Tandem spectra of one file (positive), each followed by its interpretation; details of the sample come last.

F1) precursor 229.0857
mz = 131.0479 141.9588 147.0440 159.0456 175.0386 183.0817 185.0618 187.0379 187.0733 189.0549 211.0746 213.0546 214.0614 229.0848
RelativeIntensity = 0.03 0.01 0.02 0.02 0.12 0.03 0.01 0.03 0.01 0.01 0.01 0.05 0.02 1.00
C14H13O3+; most likely C14H12O3 as [M+H]+. No structure assigned. It comes off at 24 s.
Fragment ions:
- 131.0479 C9H7O+ (C5H6O2 lost)
- 147.0440 C9H7O2+ (C5H6O lost)
- 175.0386 C10H7O3+ (C4H6 lost)
- 183.0817 C13H11O+ (CH2O2 lost)
- 187.0379 C11H7O3+ (C3H6 lost)
- 189.0549 C11H9O3+ (C3H4 lost)
- 211.0746 C14H11O2+ (H2O lost)
- 213.0546 C13H9O3+ (CH4 lost)
- 229.0848 C14H13O3+ precursor
Ranked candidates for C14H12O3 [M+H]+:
- Seselin, CC1(C)C=Cc2c(ccc3ccc(=O)oc23)O1, p=0.18
- Xanthyletin, CC1(C)C=Cc2cc3ccc(=O)oc3cc2O1, p=0.11
- none of these, p=0.71

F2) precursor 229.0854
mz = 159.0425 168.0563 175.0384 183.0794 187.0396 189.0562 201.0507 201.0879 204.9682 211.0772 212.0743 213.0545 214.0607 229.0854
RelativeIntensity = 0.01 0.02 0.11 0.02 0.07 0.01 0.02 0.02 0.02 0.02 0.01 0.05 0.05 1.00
Composition C14H13O3+; not identified further. It comes off at 56 s.
Fragment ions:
- 159.0425 C10H7O2+ (C4H6O lost)
- 175.0384 C10H7O3+ (C4H6 lost)
- 183.0794 C13H11O+ (CH2O2 lost)
- 187.0396 C11H7O3+ (C3H6 lost)
- 213.0545 C13H9O3+ (CH4 lost)
- 229.0854 C14H13O3+ precursor
Ranked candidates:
- Seselin, CC1(C)C=Cc2c(ccc3ccc(=O)oc23)O1 as [M+H]+, p=0.09
- 2,2-dimethylpyrano[2,3-b]chromen-5-one, CC1(C)C=Cc2c(oc3ccccc3c2=O)O1 as [M+H]+, p=0.06
- Marmesin, CC(C)(O)C1Cc2cc3ccc(=O)oc3cc2O1 as [M+H-H2O]+, p=0.05
- angenomalin, C=C(C)C1Cc2c(ccc3ccc(=O)oc23)O1 as [M+H]+, p=0.03
- none of these, p=0.77

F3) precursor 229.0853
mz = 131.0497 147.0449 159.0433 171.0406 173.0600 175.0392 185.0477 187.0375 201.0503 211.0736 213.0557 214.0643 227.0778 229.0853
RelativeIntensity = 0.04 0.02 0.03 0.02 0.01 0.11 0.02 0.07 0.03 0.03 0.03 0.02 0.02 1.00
Composition C14H13O3+; not identified further. It comes off at 58 s.
Fragment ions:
- 131.0497 C9H7O+ (C5H6O2 lost)
- 147.0449 C9H7O2+ (C5H6O lost)
- 159.0433 C10H7O2+ (C4H6O lost)
- 173.0600 C11H9O2+ (C3H4O lost)
- 175.0392 C10H7O3+ (C4H6 lost)
- 187.0375 C11H7O3+ (C3H6 lost)
- 211.0736 C14H11O2+ (H2O lost)
- 213.0557 C13H9O3+ (CH4 lost)
- 229.0853 C14H13O3+ precursor

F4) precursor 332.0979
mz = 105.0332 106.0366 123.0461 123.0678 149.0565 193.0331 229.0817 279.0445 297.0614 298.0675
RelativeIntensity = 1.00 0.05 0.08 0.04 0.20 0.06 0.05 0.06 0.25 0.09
C13H18NO9+; most likely C13H14O9 as [M+NH4]+. No structure assigned. It comes off at 68 s.
Fragment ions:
- 105.0332 C7H5O+
- 193.0331 C6H9O7+
- 297.0614 C13H13O8+ (H2O + NH3 lost)
Ranked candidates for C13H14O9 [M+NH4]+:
- 2-benzoyloxy-3,4,5-trihydroxyhexanedioic acid, O=C(OC(C(=O)O)C(O)C(O)C(O)C(=O)O)c1ccccc1, p=0.50
- O=C(OC(C(O)C(=O)O)C(O)C(O)C(=O)O)c1ccccc1 (in silico), p=0.04
- none of these, p=0.46

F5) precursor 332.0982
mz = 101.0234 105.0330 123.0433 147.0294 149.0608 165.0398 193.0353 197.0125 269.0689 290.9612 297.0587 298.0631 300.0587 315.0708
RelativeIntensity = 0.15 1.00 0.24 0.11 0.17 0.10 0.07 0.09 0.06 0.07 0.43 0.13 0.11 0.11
C13H18NO9+; most likely C13H14O9 as [M+NH4]+. No structure assigned. It comes off at 69 s.
Fragment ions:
- 101.0234 C4H5O3+
- 105.0330 C7H5O+
- 123.0433 C7H7O2+
- 147.0294 C5H7O5+
- 149.0608 C9H9O2+
- 165.0398 C5H9O6+
- 193.0353 C6H9O7+
- 297.0587 C13H13O8+ (H2O + NH3 lost)
- 315.0708 C13H15O9+ (NH3 lost)
Ranked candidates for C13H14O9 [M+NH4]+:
- 2-benzoyloxy-3,4,5-trihydroxyhexanedioic acid, O=C(OC(C(=O)O)C(O)C(O)C(O)C(=O)O)c1ccccc1, p=0.50
- O=C(OC(C(O)C(=O)O)C(O)C(O)C(=O)O)c1ccccc1 (in silico), p=0.04
- none of these, p=0.46

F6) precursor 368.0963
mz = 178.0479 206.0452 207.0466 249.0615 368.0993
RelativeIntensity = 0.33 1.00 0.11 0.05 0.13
C16H18NO9+; most likely C16H17NO9 as [M+H]+. No structure assigned. It comes off at 73 s.
Fragment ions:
- 206.0452 C10H8NO4+
- 249.0615 C9H13O8+
- 368.0993 C16H18NO9+ precursor
Ranked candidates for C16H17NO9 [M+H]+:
- Xanthurenate-8-O-glucoside, O=C(O)c1cc(O)c2cccc(OC3OC(CO)C(O)C(O)C3O)c2n1, p=0.19
- O=C(O)c1cc(OC2OC(CO)C(O)C(O)C2O)c2cccc(O)c2n1, p=0.03
- none of these, p=0.78

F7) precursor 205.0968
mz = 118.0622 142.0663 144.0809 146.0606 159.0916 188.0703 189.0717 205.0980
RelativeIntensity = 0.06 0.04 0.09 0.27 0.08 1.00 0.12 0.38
[M+H]+, C11H12N2O2, NC(Cc1c[nH]c2ccccc12)C(=O)O, Tryptophan [level 2] Ambiguous: O=C(O)CNCc1c[nH]c2ccccc12 fits too. It comes off at 77 s.
Fragment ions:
- 142.0663 C10H8N+ (CH5NO2 lost)
- 144.0809 C10H10N+ (CH3NO2 lost)
- 146.0606 C9H8NO+ (C2H5NO lost)
- 159.0916 C10H11N2+ (CH2O2 lost)
- 188.0703 C11H10NO2+ (NH3 lost)
- 205.0980 C11H13N2O2+ precursor

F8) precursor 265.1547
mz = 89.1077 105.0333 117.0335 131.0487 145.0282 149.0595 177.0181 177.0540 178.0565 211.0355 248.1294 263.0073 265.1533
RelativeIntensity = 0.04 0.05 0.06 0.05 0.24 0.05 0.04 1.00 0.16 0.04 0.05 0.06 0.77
Tentative: Feruloylputrescine (C14H20N2O3, [M+H]+), COc1cc(C=CC(=O)NCCCCN)ccc1O, or a close isomer. It comes off at 81 s.
Fragment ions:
- 89.1077 C4H13N2+
- 105.0333 C7H5O+
- 117.0335 C8H5O+
- 145.0282 C9H5O2+
- 149.0595 C9H9O2+
- 177.0540 C10H9O3+ (C4H12N2 lost)
- 248.1294 C14H18NO3+ (NH3 lost)
- 265.1533 C14H21N2O3+ precursor

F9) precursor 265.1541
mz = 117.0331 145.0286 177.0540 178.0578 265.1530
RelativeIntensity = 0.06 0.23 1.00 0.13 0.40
Putatively Feruloylputrescine (C14H20N2O3, [M+H]+): COc1cc(C=CC(=O)NCCCCN)ccc1O. It comes off at 91 s.
Fragment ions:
- 117.0331 C8H5O+
- 145.0286 C9H5O2+
- 177.0540 C10H9O3+ feruloyl acylium
- 265.1530 C14H21N2O3+ precursor

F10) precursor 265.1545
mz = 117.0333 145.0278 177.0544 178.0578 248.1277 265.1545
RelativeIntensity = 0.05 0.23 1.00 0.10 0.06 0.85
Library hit: Feruloylputrescine; C14H20N2O3; [M+H]+; COc1cc(C=CC(=O)NCCCCN)ccc1O. Class: Phenylpropanoids and polyketides / Cinnamic acids and derivatives. It comes off at 92 s.
Fragment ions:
- 117.0333 C8H5O+
- 145.0278 C9H5O2+
- 177.0544 C10H9O3+ feruloyl acylium
- 248.1277 C14H18NO3+ (NH3 lost)
- 265.1545 C14H21N2O3+ precursor

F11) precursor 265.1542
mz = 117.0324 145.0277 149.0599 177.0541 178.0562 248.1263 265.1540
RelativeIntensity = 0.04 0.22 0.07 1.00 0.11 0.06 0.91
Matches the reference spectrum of Feruloylputrescine. Formula C14H20N2O3, ion [M+H]+, structure COc1cc(C=CC(=O)NCCCCN)ccc1O. It comes off at 93 s.
Fragment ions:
- 117.0324 C8H5O+
- 145.0277 C9H5O2+
- 149.0599 C9H9O2+ from *C=Cc1ccc(O)c(OC)c1
- 177.0541 C10H9O3+ feruloyl acylium
- 248.1263 C14H18NO3+ (NH3 lost)
- 265.1540 C14H21N2O3+ precursor

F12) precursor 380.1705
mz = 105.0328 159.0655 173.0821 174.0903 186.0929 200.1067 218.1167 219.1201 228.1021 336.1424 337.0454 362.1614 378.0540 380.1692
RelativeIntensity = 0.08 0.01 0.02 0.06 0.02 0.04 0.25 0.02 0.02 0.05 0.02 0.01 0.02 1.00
C19H26NO7+; most likely C19H25NO7 as [M+H]+. No structure assigned. It comes off at 96 s.
Fragment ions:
- 105.0328 C7H5O+
- 159.0655 C7H11O4+
- 173.0821 C8H13O4+
- 174.0903 C11H12NO+
- 200.1067 C13H14NO+
- 218.1167 C13H16NO2+
- 228.1021 C14H14NO2+
- 336.1424 C17H22NO6+ (C2H4O lost)
- 362.1614 C19H24NO6+ (H2O lost)
- 380.1692 C19H26NO7+ precursor

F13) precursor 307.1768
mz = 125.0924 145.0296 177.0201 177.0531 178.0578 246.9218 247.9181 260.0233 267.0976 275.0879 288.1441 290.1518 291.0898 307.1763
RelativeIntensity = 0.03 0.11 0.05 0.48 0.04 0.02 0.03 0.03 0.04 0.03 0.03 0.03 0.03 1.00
C15H23N4O3+; most likely C15H22N4O3 as [M+H]+. No structure assigned. It comes off at 107 s.
Fragment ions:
- 145.0296 C9H5O2+
- 290.1518 C15H20N3O3+ (NH3 lost)
- 307.1763 C15H23N4O3+ precursor
Ranked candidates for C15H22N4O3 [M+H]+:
- Feruloyl agmatine, COc1cc(C=CC(=O)NCCCCNC(=N)N)ccc1O, p=0.21
- none of these, p=0.79

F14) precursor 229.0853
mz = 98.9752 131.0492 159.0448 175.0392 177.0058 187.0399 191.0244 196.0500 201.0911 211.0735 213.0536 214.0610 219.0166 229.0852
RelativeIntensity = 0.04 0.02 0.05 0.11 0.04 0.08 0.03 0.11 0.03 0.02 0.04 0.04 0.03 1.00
Composition C14H13O3+; not identified further. It comes off at 121 s.
Fragment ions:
- 131.0492 C9H7O+ (C5H6O2 lost)
- 159.0448 C10H7O2+ (C4H6O lost)
- 175.0392 C10H7O3+ (C4H6 lost)
- 187.0399 C11H7O3+ (C3H6 lost)
- 201.0911 C13H13O2+ (CO lost)
- 211.0735 C14H11O2+ (H2O lost)
- 213.0536 C13H9O3+ (CH4 lost)
- 229.0852 C14H13O3+ precursor

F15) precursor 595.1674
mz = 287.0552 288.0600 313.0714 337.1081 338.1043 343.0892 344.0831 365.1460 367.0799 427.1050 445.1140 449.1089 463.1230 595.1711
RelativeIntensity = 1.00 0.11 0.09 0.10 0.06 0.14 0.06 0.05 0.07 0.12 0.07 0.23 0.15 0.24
Composition C27H31O15+; not identified further. It comes off at 146 s.
Fragment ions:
- 287.0552 C15H11O6+
- 313.0714 C17H13O6+
- 337.1081 C20H17O5+
- 343.0892 C11H19O12+
- 365.1460 C15H25O10+
- 367.0799 C20H15O7+
- 445.1140 C22H21O10+
- 449.1089 C21H21O11+
- 463.1230 C22H23O11+

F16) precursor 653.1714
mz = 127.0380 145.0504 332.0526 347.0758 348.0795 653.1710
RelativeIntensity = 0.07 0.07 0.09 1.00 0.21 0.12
Composition C29H33O17+; not identified further. It comes off at 177 s.
Fragment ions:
- 127.0380 C6H7O3+
- 145.0504 C6H9O4+
- 347.0758 C17H15O8+
- 653.1710 C29H33O17+ precursor

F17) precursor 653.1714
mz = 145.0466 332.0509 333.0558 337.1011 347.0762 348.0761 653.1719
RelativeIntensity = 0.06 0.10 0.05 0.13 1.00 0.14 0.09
Composition C29H33O17+; not identified further. It comes off at 183 s.
Fragment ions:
- 347.0762 C17H15O8+
- 653.1719 C29H33O17+ precursor

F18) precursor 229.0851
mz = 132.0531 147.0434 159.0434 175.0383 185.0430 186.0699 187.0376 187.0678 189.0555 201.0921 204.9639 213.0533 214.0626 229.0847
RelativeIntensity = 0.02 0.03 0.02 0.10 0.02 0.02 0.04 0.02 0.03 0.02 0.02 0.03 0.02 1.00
Composition C14H13O3+; not identified further. It comes off at 189 s.
Fragment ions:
- 147.0434 C9H7O2+ (C5H6O lost)
- 159.0434 C10H7O2+ (C4H6O lost)
- 175.0383 C10H7O3+ (C4H6 lost)
- 187.0376 C11H7O3+ (C3H6 lost)
- 189.0555 C11H9O3+ (C3H4 lost)
- 201.0921 C13H13O2+ (CO lost)
- 213.0533 C13H9O3+ (CH4 lost)
- 229.0847 C14H13O3+ precursor

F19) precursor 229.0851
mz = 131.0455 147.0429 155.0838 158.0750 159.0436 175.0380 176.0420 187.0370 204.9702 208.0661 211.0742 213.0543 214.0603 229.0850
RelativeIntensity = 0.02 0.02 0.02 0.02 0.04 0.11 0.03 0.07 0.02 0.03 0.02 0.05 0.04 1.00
C14H13O3+; most likely C14H12O3 as [M+H]+. No structure assigned. It comes off at 190 s.
Fragment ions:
- 147.0429 C9H7O2+ (C5H6O lost)
- 159.0436 C10H7O2+ (C4H6O lost)
- 175.0380 C10H7O3+ (C4H6 lost)
- 187.0370 C11H7O3+ (C3H6 lost)
- 211.0742 C14H11O2+ (H2O lost)
- 213.0543 C13H9O3+ (CH4 lost)
- 229.0850 C14H13O3+ precursor
Ranked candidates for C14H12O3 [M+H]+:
- Seselin, CC1(C)C=Cc2c(ccc3ccc(=O)oc23)O1, p=0.19
- Xanthyletin, CC1(C)C=Cc2cc3ccc(=O)oc3cc2O1, p=0.11
- none of these, p=0.70

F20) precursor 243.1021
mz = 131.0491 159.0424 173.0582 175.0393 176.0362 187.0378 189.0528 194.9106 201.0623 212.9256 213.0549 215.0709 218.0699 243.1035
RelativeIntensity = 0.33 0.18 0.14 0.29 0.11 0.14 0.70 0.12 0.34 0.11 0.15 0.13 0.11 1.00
Composition C15H15O3+; not identified further. It comes off at 263 s.
Fragment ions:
- 131.0491 C9H7O+
- 159.0424 C10H7O2+ (C5H8O lost)
- 173.0582 C11H9O2+ (C4H6O lost)
- 175.0393 C10H7O3+ (C5H8 lost)
- 187.0378 C11H7O3+ (C4H8 lost)
- 189.0528 C11H9O3+ (C4H6 lost)
- 213.0549 C13H9O3+ (C2H6 lost)
- 215.0709 C13H11O3+ (C2H4 lost)
- 243.1035 C15H15O3+ precursor
Ranked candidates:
- Meranzin, COc1ccc2ccc(=O)oc2c1CC(O)C(C)(C)O as [M+H-2H2O]+, p=0.14
- Auraptenol, C=C(C)C(O)Cc1c(OC)ccc2ccc(=O)oc12 as [M+H-H2O]+, p=0.09
- 7-prop-2-enoxy-8-prop-2-enylchromen-2-one, C=CCOc1ccc2ccc(=O)oc2c1CC=C as [M+H]+, p=0.04
- 8-(2,3-dihydroxypentyl)-7-methoxychromen-2-one, CCC(O)C(O)Cc1c(OC)ccc2ccc(=O)oc12 as [M+H-2H2O]+, p=0.03
- none of these, p=0.70

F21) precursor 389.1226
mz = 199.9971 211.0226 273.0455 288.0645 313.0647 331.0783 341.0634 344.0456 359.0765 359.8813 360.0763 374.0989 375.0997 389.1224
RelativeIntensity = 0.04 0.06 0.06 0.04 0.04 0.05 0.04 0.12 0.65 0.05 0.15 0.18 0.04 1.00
C20H21O8+; most likely C20H20O8 as [M+H]+. No structure assigned. Likely class: Flavonoids. It comes off at 274 s.
Fragment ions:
- 211.0226 C9H7O6+
- 331.0783 C17H15O7+ (C3H6O lost)
- 341.0634 C18H13O7+ (C2H8O lost)
- 359.0765 C18H15O8+ (C2H6 lost)
- 389.1224 C20H21O8+ precursor

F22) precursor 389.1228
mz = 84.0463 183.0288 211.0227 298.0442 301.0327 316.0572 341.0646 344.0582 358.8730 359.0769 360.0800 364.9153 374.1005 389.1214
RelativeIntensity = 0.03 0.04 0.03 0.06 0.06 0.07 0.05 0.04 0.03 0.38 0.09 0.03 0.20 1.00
C20H21O8+; most likely C20H20O8 as [M+H]+. No structure assigned. Likely class: Flavonoids. It comes off at 275 s.
Fragment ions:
- 183.0288 C8H7O5+
- 211.0227 C9H7O6+
- 301.0327 C15H9O7+ (C5H12O lost)
- 341.0646 C18H13O7+ (C2H8O lost)
- 359.0769 C18H15O8+ (C2H6 lost)
- 389.1214 C20H21O8+ precursor
Ranked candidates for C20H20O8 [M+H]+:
- 4'-hydroxy-3',5,6,7,8-pentamethoxyflavone, COc1cc(-c2cc(=O)c3c(OC)c(OC)c(OC)c(OC)c3o2)ccc1O, p=0.15
- 3'-Demethylnobiletin, COc1ccc(-c2cc(=O)c3c(OC)c(OC)c(OC)c(OC)c3o2)cc1O, p=0.09
- none of these, p=0.76

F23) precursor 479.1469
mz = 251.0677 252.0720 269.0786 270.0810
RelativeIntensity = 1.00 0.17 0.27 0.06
Composition C28H24NaO6+; not identified further. It comes off at 328 s.

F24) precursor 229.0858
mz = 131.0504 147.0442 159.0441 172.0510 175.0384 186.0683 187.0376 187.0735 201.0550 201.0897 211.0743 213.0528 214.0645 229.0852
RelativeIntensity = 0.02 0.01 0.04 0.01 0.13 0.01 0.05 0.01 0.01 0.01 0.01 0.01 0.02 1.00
Composition C14H13O3+; not identified further. Likely class: Coumarins and derivatives. It comes off at 328 s.
Fragment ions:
- 131.0504 C9H7O+ (C5H6O2 lost)
- 147.0442 C9H7O2+ (C5H6O lost)
- 159.0441 C10H7O2+ (C4H6O lost)
- 175.0384 C10H7O3+ (C4H6 lost)
- 187.0376 C11H7O3+ (C3H6 lost)
- 187.0735 C12H11O2+ (C2H2O lost)
- 201.0550 C12H9O3+ (C2H4 lost)
- 201.0897 C13H13O2+ (CO lost)
- 211.0743 C14H11O2+ (H2O lost)
- 213.0528 C13H9O3+ (CH4 lost)
- 229.0852 C14H13O3+ precursor

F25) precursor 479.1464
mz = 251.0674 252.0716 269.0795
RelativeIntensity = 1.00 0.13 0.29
Composition C28H24NaO6+; not identified further. Likely class: Coumarins and derivatives. It comes off at 329 s.
Fragment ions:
- 251.0674 C14H12NaO3+

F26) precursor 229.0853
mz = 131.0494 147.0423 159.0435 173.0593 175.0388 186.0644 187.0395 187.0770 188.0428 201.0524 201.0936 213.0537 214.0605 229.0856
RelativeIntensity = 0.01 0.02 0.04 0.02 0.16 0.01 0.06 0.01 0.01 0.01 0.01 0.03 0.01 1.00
Composition C14H13O3+; not identified further. It comes off at 329 s.
Fragment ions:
- 131.0494 C9H7O+ (C5H6O2 lost)
- 159.0435 C10H7O2+ (C4H6O lost)
- 173.0593 C11H9O2+ (C3H4O lost)
- 175.0388 C10H7O3+ (C4H6 lost)
- 187.0395 C11H7O3+ (C3H6 lost)
- 213.0537 C13H9O3+ (CH4 lost)
- 229.0856 C14H13O3+ precursor

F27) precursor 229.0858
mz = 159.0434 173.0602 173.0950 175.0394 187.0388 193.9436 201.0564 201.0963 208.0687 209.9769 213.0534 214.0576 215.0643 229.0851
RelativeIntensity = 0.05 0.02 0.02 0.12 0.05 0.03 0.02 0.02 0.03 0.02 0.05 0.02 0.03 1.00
Composition C14H13O3+; not identified further. It comes off at 352 s.
Fragment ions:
- 159.0434 C10H7O2+ (C4H6O lost)
- 173.0602 C11H9O2+ (C3H4O lost)
- 173.0950 C12H13O+ (C2O2 lost)
- 175.0394 C10H7O3+ (C4H6 lost)
- 187.0388 C11H7O3+ (C3H6 lost)
- 213.0534 C13H9O3+ (CH4 lost)
- 229.0851 C14H13O3+ precursor

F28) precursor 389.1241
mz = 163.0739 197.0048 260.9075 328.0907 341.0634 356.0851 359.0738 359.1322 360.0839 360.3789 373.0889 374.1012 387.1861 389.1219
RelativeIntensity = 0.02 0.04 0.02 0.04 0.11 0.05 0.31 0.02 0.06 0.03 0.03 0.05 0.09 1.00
C20H21O8+; most likely C20H20O8 as [M+H]+. No structure assigned. Likely class: Flavonoids. It comes off at 359 s.
Fragment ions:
- 163.0739 C10H11O2+
- 341.0634 C18H13O7+ (C2H8O lost)
- 359.0738 C18H15O8+ (C2H6 lost)
- 373.0889 C19H17O8+ (CH4 lost)
- 389.1219 C20H21O8+ precursor
Ranked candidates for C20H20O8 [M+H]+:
- 5-Demethylnobiletin, COc1ccc(-c2cc(=O)c3c(O)c(OC)c(OC)c(OC)c3o2)cc1OC, p=0.20
- UNII-8YB4C23QVN, COc1ccc(-c2cc(=O)c3c(OC)c(OC)c(O)c(OC)c3o2)cc1OC, p=0.07
- 4'-hydroxy-3',5,6,7,8-pentamethoxyflavone, COc1cc(-c2cc(=O)c3c(OC)c(OC)c(OC)c(OC)c3o2)ccc1O, p=0.04
- none of these, p=0.69

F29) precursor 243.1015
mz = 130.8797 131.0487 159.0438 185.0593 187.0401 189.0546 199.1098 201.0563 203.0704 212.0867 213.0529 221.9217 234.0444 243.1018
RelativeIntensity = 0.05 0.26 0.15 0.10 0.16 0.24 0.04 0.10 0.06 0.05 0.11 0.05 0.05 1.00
Composition C15H15O3+; not identified further. Likely class: Coumarins and derivatives. It comes off at 364 s.
Fragment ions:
- 131.0487 C9H7O+
- 159.0438 C10H7O2+ (C5H8O lost)
- 185.0593 C12H9O2+ (C3H6O lost)
- 187.0401 C11H7O3+ (C4H8 lost)
- 189.0546 C11H9O3+ (C4H6 lost)
- 199.1098 C14H15O+ (CO2 lost)
- 203.0704 C12H11O3+ (C3H4 lost)
- 213.0529 C13H9O3+ (C2H6 lost)
- 243.1018 C15H15O3+ precursor
Ranked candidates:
- Meranzin, COc1ccc2ccc(=O)oc2c1CC(O)C(C)(C)O as [M+H-2H2O]+, p=0.13
- Auraptenol, C=C(C)C(O)Cc1c(OC)ccc2ccc(=O)oc12 as [M+H-H2O]+, p=0.11
- Micromarin F, COc1ccc2ccc(=O)oc2c1CC=C(C)CO as [M+H-H2O]+, p=0.06
- none of these, p=0.70

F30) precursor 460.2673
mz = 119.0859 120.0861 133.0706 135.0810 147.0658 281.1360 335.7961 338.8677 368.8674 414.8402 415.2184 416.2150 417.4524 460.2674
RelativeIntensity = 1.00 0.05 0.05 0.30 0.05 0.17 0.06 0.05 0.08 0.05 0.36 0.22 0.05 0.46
No confident match or formula. It comes off at 366 s.

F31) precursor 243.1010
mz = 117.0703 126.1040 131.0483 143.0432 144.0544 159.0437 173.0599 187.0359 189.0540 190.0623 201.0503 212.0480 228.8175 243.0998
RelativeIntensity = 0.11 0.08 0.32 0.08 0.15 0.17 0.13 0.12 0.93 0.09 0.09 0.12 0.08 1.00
Composition C15H15O3+; not identified further. It comes off at 367 s.
Fragment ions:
- 117.0703 C9H9+
- 131.0483 C9H7O+
- 159.0437 C10H7O2+ (C5H8O lost)
- 173.0599 C11H9O2+ (C4H6O lost)
- 189.0540 C11H9O3+ (C4H6 lost)
- 243.0998 C15H15O3+ precursor
Ranked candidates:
- Meranzin, COc1ccc2ccc(=O)oc2c1CC(O)C(C)(C)O as [M+H-2H2O]+, p=0.05
- Auraptenol, C=C(C)C(O)Cc1c(OC)ccc2ccc(=O)oc12 as [M+H-H2O]+, p=0.05
- none of these, p=0.90

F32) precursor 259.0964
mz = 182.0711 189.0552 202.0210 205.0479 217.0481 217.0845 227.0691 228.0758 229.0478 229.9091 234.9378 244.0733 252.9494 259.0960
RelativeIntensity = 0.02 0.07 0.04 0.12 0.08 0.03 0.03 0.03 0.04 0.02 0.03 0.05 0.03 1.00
C15H15O4+; most likely C15H14O4 as [M+H]+. No structure assigned. It comes off at 368 s.
Fragment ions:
- 189.0552 C11H9O3+ (C4H6O lost)
- 205.0479 C11H9O4+ (C4H6 lost)
- 217.0481 C12H9O4+ (C3H6 lost)
- 217.0845 C13H13O3+ (C2H2O lost)
- 227.0691 C14H11O3+ (CH4O lost)
- 229.0478 C13H9O4+ (C2H6 lost)
- 259.0960 C15H15O4+ precursor
Ranked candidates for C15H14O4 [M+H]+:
- Ptaeroxylin, CC1=CCc2c(cc3oc(C)cc(=O)c3c2O)OC1, p=0.21
- CC1=CCc2c(cc(O)c3c(=O)cc(C)oc23)OC1, p=0.03
- none of these, p=0.76

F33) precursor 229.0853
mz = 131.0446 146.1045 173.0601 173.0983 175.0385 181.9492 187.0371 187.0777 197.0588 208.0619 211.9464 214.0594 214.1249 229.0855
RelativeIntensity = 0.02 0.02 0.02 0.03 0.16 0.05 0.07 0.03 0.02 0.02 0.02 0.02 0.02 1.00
Composition C14H13O3+; not identified further. It comes off at 386 s.
Fragment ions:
- 173.0601 C11H9O2+ (C3H4O lost)
- 175.0385 C10H7O3+ (C4H6 lost)
- 187.0371 C11H7O3+ (C3H6 lost)
- 197.0588 C13H9O2+ (CH4O lost)
- 229.0855 C14H13O3+ precursor

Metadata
Organism: Citrus sinensis
Instrument: maXis 4G
Preparation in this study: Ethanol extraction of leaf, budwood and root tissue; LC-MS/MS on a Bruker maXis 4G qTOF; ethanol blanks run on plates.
Extract: ethanol
Genotype: rootstock Sour Orange
Disease rating: 1.5
Strain: Parson Brown scion
Health: Survivor
Material: Leaf
Setting: orchard grove
Project: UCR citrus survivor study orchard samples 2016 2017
